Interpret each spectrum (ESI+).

{"spectrum": 1, "precursor_charge": "1+", "precursor_mz": 223.1693, "m_z": [67.0545,81.0700,95.0855,107.0855,109.1012,121.1011,123.1167,163.1481,205.1585,223.1697], "intensity": [117,500,999,349,355,104,296,288,101,263], "assignment": ["C5H7+ loss of C9H16O2","C6H9+ loss of C8H14O2","C7H11+ loss of C7H12O2","C8H11+ loss of C6H12O2","C8H13+ loss of C6H10O2","C9H13+ loss of C5H10O2","C9H15+ loss of C5H8O2","C12H19+ loss of C2H4O2","C14H21O+ loss of H2O","precursor"]}
Result: The ion is C14H23O2+. (p = 1.00). tR 2.6 min.

{"spectrum": 2, "precursor_charge": "1+", "precursor_mz": 232.1542, "m_z": [55.0547,62.0604,70.0653,72.0810,73.0842,86.0964,87.0440,132.1019,196.1330,214.1441], "intensity": [59,47,31,999,78,102,48,46,140,248], "assignment": ["C4H7+ loss of C7H15NO4","C2H8NO+ loss of C9H14O3","","C4H10N+ loss of C7H12O4","","C5H12N+ loss of C6H10O4","C4H7O2+ loss of C7H15NO2","C6H14NO2+ loss of C5H8O2","C11H18NO2+ loss of 2 H2O","C11H20NO3+ loss of H2O"]}
Result: The ion is C11H22NO4+. (p = 0.99). tR 2.6 min.

{"spectrum": 3, "precursor_charge": "1+", "precursor_mz": 283.2010, "m_z": [70.0655,82.0653,84.0809,86.0964,130.0862,219.1858,237.1963,239.1248,264.1597,283.2014], "intensity": [196,577,999,261,309,206,407,363,148,598], "assignment": ["C4H8N+","C5H8N+","C5H10N+ loss of C10H17NO3","C5H12N+ loss of C10H15NO3","C6H12NO2+ loss of C9H15NO","C14H23N2+ loss of CH2O2 + H2O","C14H25N2O+ loss of CH2O2","","","precursor"]}
Result: The ion is C15H27N2O3+. Class: Carboxylic acids and derivatives. (p = 0.99). tR 2.6 min.

{"spectrum": 4, "precursor_charge": "1+", "precursor_mz": 432.2805, "m_z": [70.0654,72.0810,84.0810,86.0965,89.0597,110.0715,120.0807,133.0859,177.1119,415.2550], "intensity": [119,83,92,280,999,64,61,641,157,116], "assignment": ["","","","","C4H9O2+","","","C6H13O3+","C8H17O4+","C18H39O10+ loss of NH3"]}
Result: The ion is C18H42NO10+. (p = 1.00). tR 2.7 min.

{"spectrum": 5, "precursor_charge": "1+", "precursor_mz": 195.1379, "m_z": [79.0543,93.0699,107.0854,113.9637,133.1011,135.0440,135.1168,136.1201,177.1273,195.1381], "intensity": [97,121,61,57,97,83,999,59,64,68], "assignment": ["C6H7+ loss of C6H12O2","C7H9+ loss of C5H10O2","C8H11+ loss of C4H8O2","","C10H13+ loss of C2H6O2","","C10H15+ loss of C2H4O2","","C12H17O+ loss of H2O","precursor"]}
Result: The ion is C12H19O2+. (p = 1.00). tR 2.7 min.

{"spectrum": 6, "precursor_charge": "1+", "precursor_mz": 191.1066, "m_z": [116.9662,119.0852,131.0855,135.1168,139.9822,145.1012,149.0962,163.1116,167.9771,191.1062], "intensity": [304,229,394,389,512,398,252,999,968,294], "assignment": ["","C9H11+ loss of C3H4O2","C10H11+ loss of C2H4O2","C10H15+ loss of C2O2","","C11H13+ loss of CH2O2","C10H13O+ loss of C2H2O","C11H15O+ loss of CO","","precursor"]}
Result: The ion is C12H15O2+. (p = 1.00). tR 2.7 min.

{"spectrum": 7, "precursor_charge": "1+", "precursor_mz": 309.1801, "m_z": [70.0654,72.0812,84.0808,86.0965,96.0444,120.0807,136.0757,177.0548,179.0707,196.0968], "intensity": [187,96,157,999,88,124,172,133,150,343], "assignment": ["C4H8N+","C4H10N+","C5H10N+","C5H12N+","C5H6NO+","C8H10N+ loss of C8H15NO4","C8H10NO+ loss of C8H15NO3","C10H9O3+ loss of C6H16N2O","C10H11O3+ loss of C6H14N2O","C10H14NO3+ loss of C6H11NO"]}
Result: Likely formula C16H24N2O4 ([M+H]+, ion C16H25N2O4+). Class: Carboxylic acids and derivatives. (p = 0.84). tR 2.7 min.

{"spectrum": 8, "precursor_charge": "1+", "precursor_mz": 211.1328, "m_z": [69.0702,93.0699,105.0698,133.1011,147.1168,151.1117,155.0702,175.1117,193.1222,211.1321], "intensity": [132,122,119,999,228,708,200,120,259,185], "assignment": ["C5H9+ from *CC=CCC","C7H9+ loss of C5H10O3","C8H9+ loss of C4H10O3","C10H13+ loss of C2H6O3","C11H15+ loss of CH2O2 + H2O","C10H15O+ from *C1CCC(=O)C1CC=CCC","C8H11O3+ from *CC1C(=O)CCC1CC(=O)O","C12H15O+ loss of 2 H2O","C12H17O2+ loss of H2O","precursor"]}
Result: [M+H]+ of Jasmonic acid (C12H18O3); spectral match. CCC=CCC1C(=O)CCC1CC(=O)O. tR 2.7 min.

{"spectrum": 9, "precursor_charge": "1+", "precursor_mz": 316.2228, "m_z": [69.0701,70.0654,84.0808,86.0965,87.0996,132.1019,149.0598,157.1335,185.1284,203.1391], "intensity": [27,37,39,999,25,136,33,480,293,145], "assignment": ["","","","C5H12N+","","C6H14NO2+ loss of C9H16N2O2","","C8H17N2O+ loss of C7H13NO3","C9H17N2O2+ loss of C6H13NO2","C9H19N2O3+ loss of C6H11NO"]}
Result: Likely formula C15H29N3O4 ([M+H]+, ion C15H30N3O4+). (p = 0.98). tR 2.7 min.
Chance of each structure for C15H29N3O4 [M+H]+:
Ala-Ile-Ile, CCC(C)C(NC(=O)C(NC(=O)C(C)N)C(C)CC)C(=O)O 8%
Ala-Ile-Leu, CCC(C)C(NC(=O)C(C)N)C(=O)NC(CC(C)C)C(=O)O 6%
Ala-Leu-Ile, CCC(C)C(NC(=O)C(CC(C)C)NC(=O)C(C)N)C(=O)O 5%
Ala-Leu-Leu, CC(C)CC(NC(=O)C(CC(C)C)NC(=O)C(C)N)C(=O)O 3%
other 78%

{"spectrum": 10, "precursor_charge": "1+", "precursor_mz": 243.1224, "m_z": [119.0854,133.1011,137.0960,147.0802,161.0960,165.0909,179.1065,189.0908,207.1015,225.1121], "intensity": [731,165,202,79,385,603,999,170,180,116], "assignment": ["C9H11+ loss of C3H8O5","C10H13+ loss of C2H6O5","C9H13O+ loss of C3H6O4","C10H11O+ loss of C2H8O4","C11H13O+ loss of CH6O4","C10H13O2+ loss of C2H6O3","C11H15O2+ loss of CH2O2 + H2O","C12H13O2+ loss of 3 H2O","C12H15O3+ loss of 2 H2O","C12H17O4+ loss of H2O"]}
Result: Likely formula C12H18O5 ([M+H]+, ion C12H19O5+). (p = 0.89). tR 2.7 min.

{"spectrum": 11, "precursor_charge": "1+", "precursor_mz": 225.1122, "m_z": [91.0542,117.0698,119.0855,133.1011,137.0961,147.0804,161.0960,165.0910,179.1066,189.0909], "intensity": [108,80,999,235,297,82,336,333,423,76], "assignment": ["C7H7+ loss of C5H10O4","C9H9+ loss of C3H8O4","C9H11+ loss of C3H6O4","C10H13+ loss of C2H4O4","C9H13O+ loss of C3H4O3","C10H11O+ loss of C2H6O3","C11H13O+ loss of CH2O2 + H2O","C10H13O2+ loss of C2H4O2","C11H15O2+ loss of CH2O2","C12H13O2+ loss of 2 H2O"]}
Result: Likely formula C12H16O4 ([M+H]+, ion C12H17O4+). (p = 0.72). tR 2.7 min.

{"spectrum": 12, "precursor_charge": "1+", "precursor_mz": 314.2067, "m_z": [70.0652,72.0809,84.0557,84.0808,86.0964,149.0595,172.1080,173.1120,296.1961,314.2066], "intensity": [17,24,63,27,22,42,357,21,17,999], "assignment": ["C4H8N+","C4H10N+","C3H6N3+","C5H10N+","C5H12N+","C9H9O2+ loss of C6H19N3O2","C7H14N3O2+ loss of C8H14O2","","C15H26N3O3+ loss of H2O","precursor"]}
Result: Likely formula C15H27N3O4 ([M+H]+, ion C15H28N3O4+). (p = 0.84). tR 2.8 min.
Chance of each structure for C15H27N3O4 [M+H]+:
CC(C)=CCCC(C(=O)O)C1CN(CC(O)CCO)C(=N)N1 46%
other 54%

{"spectrum": 13, "precursor_charge": "1+", "precursor_mz": 442.2700, "m_z": [70.0653,72.0810,86.0965,107.0491,149.0597,205.1337,206.1176,207.1213,220.1333,442.2700], "intensity": [58,217,127,126,66,81,999,61,87,604], "assignment": ["C4H8N+","C4H10N+","C5H12N+","C7H7O+","C9H9O2+","C12H17N2O+","C12H16NO2+","","C13H18NO2+","precursor"]}
Result: Likely formula C25H35N3O4 ([M+H]+, ion C25H36N3O4+). Class: Phenols. (p = 0.96). tR 2.8 min.
Chance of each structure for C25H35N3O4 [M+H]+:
NCCCCN(CCCNC(=O)CCc1ccc(O)cc1)C(=O)CCc1ccc(O)cc1 (in silico) 17%
O=C(CCc1ccc(O)cc1)NCCCCNCCCNC(=O)CCc1ccc(O)cc1 (in silico) 3%
other 80%

{"spectrum": 14, "precursor_charge": "1+", "precursor_mz": 266.1383, "m_z": [70.0653,84.0807,86.0965,87.0439,100.0756,107.0490,118.0862,222.1125,248.1387,266.1382], "intensity": [49,73,49,54,999,315,363,62,48,69], "assignment": ["C4H8N+ loss of C10H12O4","C5H10N+ loss of C9H10O4","C5H12N+ loss of C9H8O4","C4H7O2+ loss of C10H13NO2","C5H10NO+ loss of C9H10O3","C7H7O+ loss of C7H13NO3","C5H12NO2+ loss of C9H8O2","C12H16NO3+ loss of C2H4O","","precursor"]}
Result: The ion is C14H20NO4+. (p = 1.00). tR 2.9 min.

{"spectrum": 15, "precursor_charge": "1+", "precursor_mz": 380.2180, "m_z": [74.0602,86.0964,101.0709,120.0807,142.1227,143.1177,166.0862,187.1440,215.1390,221.1284], "intensity": [87,236,180,111,52,64,67,999,199,88], "assignment": ["C3H8NO+","C5H12N+","C4H9N2O+","C8H10N+","C8H16NO+","C7H15N2O+","C9H12NO2+","C9H19N2O2+ loss of C10H11NO3","C10H19N2O3+ loss of C9H11NO2","C12H17N2O2+ loss of C7H13NO3"]}
Result: Likely formula C19H29N3O5 ([M+H]+, ion C19H30N3O5+). Class: Polypeptides. (p = 1.00). tR 3.0 min.
Chance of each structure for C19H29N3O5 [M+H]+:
Thr-Ile-Phe, CCC(C)C(NC(=O)C(N)C(C)O)C(=O)NC(Cc1ccccc1)C(=O)O 44%
Thr-Leu-Phe, CC(C)CC(NC(=O)C(N)C(C)O)C(=O)NC(Cc1ccccc1)C(=O)O 7%
other 49%

{"spectrum": 16, "precursor_charge": "1+", "precursor_mz": 283.2011, "m_z": [70.0654,82.0653,84.0809,86.0961,110.0712,130.0860,154.1227,219.1869,237.1960,283.2020], "intensity": [144,738,999,64,130,285,133,292,483,491], "assignment": ["C4H8N+","C5H8N+","C5H10N+ loss of C10H17NO3","C5H12N+ loss of C10H15NO3","","C6H12NO2+ loss of C9H15NO","C9H16NO+ loss of C6H11NO2","","C14H25N2O+ loss of CH2O2","precursor"]}
Result: The ion is C15H27N2O3+. Class: Carboxylic acids and derivatives. (p = 0.96). tR 3.0 min.

{"spectrum": 17, "precursor_charge": "1+", "precursor_mz": 336.1915, "m_z": [70.0654,72.0811,84.0809,86.0965,120.0808,130.0862,132.1018,177.1023,205.0971,244.1293], "intensity": [242,186,105,307,999,73,111,668,157,84], "assignment": ["C4H8N+","C4H10N+","C5H10N+","C5H12N+","C8H10N+","C6H12NO2+","C6H14NO2+","C10H13N2O+ loss of C7H13NO3","C11H13N2O2+ loss of C6H13NO2","C10H18N3O4+ loss of C7H8"]}
Result: Likely formula C17H25N3O4 ([M+H]+, ion C17H26N3O4+). (p = 0.95). tR 3.0 min.
Chance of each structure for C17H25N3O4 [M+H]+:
Gly-Phe-Leu, CC(C)CC(NC(=O)C(Cc1ccccc1)NC(=O)CN)C(=O)O 20%
Gly-Phe-Ile, CCC(C)C(NC(=O)C(Cc1ccccc1)NC(=O)CN)C(=O)O 6%
Phe-Gly-Leu, CC(C)CC(NC(=O)CNC(=O)C(N)Cc1ccccc1)C(=O)O 3%
other 71%

{"spectrum": 18, "precursor_charge": "1+", "precursor_mz": 564.3582, "m_z": [70.0654,72.0812,86.0965,89.0597,120.0807,121.0647,123.0441,133.0860,149.0598,187.1438], "intensity": [585,463,999,921,478,385,654,486,638,182], "assignment": ["","","","C4H9O2+","","C8H9O+","C7H7O2+","C6H13O3+","C9H9O2+",""]}
Result: The ion is C24H54NO13+. (p = 1.00). tR 3.0 min.

{"spectrum": 19, "precursor_charge": "1+", "precursor_mz": 288.1799, "m_z": [84.0809,90.9767,130.0652,191.1074,243.1120,252.1593,269.1860,270.1693,270.2056,271.1725], "intensity": [147,96,90,58,98,530,134,999,116,54], "assignment": ["C5H10N+","","C9H8N+ loss of C5H18O5","C12H15O2+ loss of C2H11NO3","","C14H22NO3+ loss of 2 H2O","","C14H24NO4+ loss of H2O","",""]}
Result: Likely formula C14H25NO5 ([M+H]+, ion C14H26NO5+). (p = 0.91). tR 3.1 min.
Chance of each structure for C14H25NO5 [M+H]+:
O=C(O)CCCCCCCC(=O)CCC(=O)NCCO 11%
other 89%

{"spectrum": 20, "precursor_charge": "1+", "precursor_mz": 274.2007, "m_z": [57.0703,71.0858,74.0602,84.0444,102.0549,116.0705,162.0760,214.1801,215.1834,274.2009], "intensity": [109,124,22,55,334,562,119,781,58,999], "assignment": ["C4H9+","C5H11+","","C4H6NO+ loss of C10H22O3","C4H8NO2+ loss of C10H20O2","C5H10NO2+ loss of C9H18O2","C6H12NO4+ loss of C8H16","C12H24NO2+ loss of C2H4O2","","precursor"]}
Result: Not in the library, but it fragments like a known compound (CCCCCCCCNC(CC(=O)O)C(=O)O) offset by +28.0313 = +C2H4. That gives C14H27NO4 ([M+H]+). Treat the relationship as a lead only. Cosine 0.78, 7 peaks. tR 3.2 min.

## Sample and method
Sample origin: Mus musculus
Acquired on: Q Exactive
Preparation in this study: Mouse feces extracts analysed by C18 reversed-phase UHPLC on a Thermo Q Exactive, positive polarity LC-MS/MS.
Run details: medium: normal chow diet; genotype: wild type; material: feces
Project: SEED - Fpr1
Keywords: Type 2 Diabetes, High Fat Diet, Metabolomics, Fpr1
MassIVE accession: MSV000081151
